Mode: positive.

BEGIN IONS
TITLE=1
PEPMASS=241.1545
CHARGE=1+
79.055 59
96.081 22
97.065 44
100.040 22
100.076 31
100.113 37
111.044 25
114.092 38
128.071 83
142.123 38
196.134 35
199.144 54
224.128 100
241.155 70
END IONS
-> Composition C12H21N2O3+; not identified further. RT = 2.5 min.
Fragment ions: m/z 241.155 C12H21N2O3+ (precursor); m/z 224.128 C12H18NO3+; m/z 199.144 C10H19N2O2+; m/z 196.134 C11H18NO2+; m/z 142.123 C8H16NO+; m/z 128.071 C6H10NO2+; m/z 114.092 C6H12NO+; m/z 111.044 C6H7O2+; m/z 100.113 C6H14N+; m/z 100.076 C5H10NO+; m/z 100.040 C4H6NO2+; m/z 97.065 C6H9O+; m/z 96.081 C6H10N+; m/z 79.055 C6H7+

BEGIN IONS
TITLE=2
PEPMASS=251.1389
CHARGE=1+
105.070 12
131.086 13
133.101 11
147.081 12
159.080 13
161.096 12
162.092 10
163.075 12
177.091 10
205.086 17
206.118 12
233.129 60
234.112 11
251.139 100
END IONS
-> Ion C13H19N2O3+, likely [M+H]+ of C13H18N2O3; structure open. RT = 2.6 min.
Candidates for C13H18N2O3 [M+H]+, with the chance of each: Heptabarb, CCC1(C2=CCCCCC2)C(=O)NC(=O)NC1=O 0.39; something else 0.61
Fragment ions: m/z 251.139 C13H19N2O3+ (precursor); m/z 233.129 C13H17N2O2+; m/z 206.118 C12H16NO2+; m/z 205.086 C12H13O3+; m/z 177.091 C11H13O2+; m/z 163.075 C10H11O2+; m/z 162.092 C10H12NO+; m/z 161.096 C11H13O+; m/z 159.080 C11H11O+; m/z 147.081 C10H11O+; m/z 133.101 C10H13+; m/z 131.086 C10H11+; m/z 105.070 C8H9+

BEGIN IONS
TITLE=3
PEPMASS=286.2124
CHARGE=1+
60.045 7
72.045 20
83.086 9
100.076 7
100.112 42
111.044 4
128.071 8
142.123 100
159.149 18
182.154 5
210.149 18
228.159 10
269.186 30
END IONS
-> Composition C14H28N3O3+; not identified further. RT = 2.6 min.
Fragment ions: m/z 269.186 C14H25N2O3+; m/z 228.159 C12H22NO3+; m/z 210.149 C12H20NO2+; m/z 182.154 C11H20NO+; m/z 159.149 C8H19N2O+; m/z 142.123 C8H16NO+; m/z 128.071 C6H10NO2+; m/z 111.044 C6H7O2+; m/z 100.112 C6H14N+; m/z 100.076 C5H10NO+; m/z 83.086 C6H11+; m/z 72.045 C3H6NO+; m/z 60.045 C2H6NO+

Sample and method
Source given for the study: environmental samples
Mass spectrometer: Q Exactive
Method: LC-MS/MS positive mode, Q Exactive
Setting: shipboard incubation experiment
Material: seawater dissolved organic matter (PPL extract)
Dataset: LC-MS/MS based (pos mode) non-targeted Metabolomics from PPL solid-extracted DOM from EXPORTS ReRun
Tags: dom, EXPORTS, Marine Metabolomics
Accession: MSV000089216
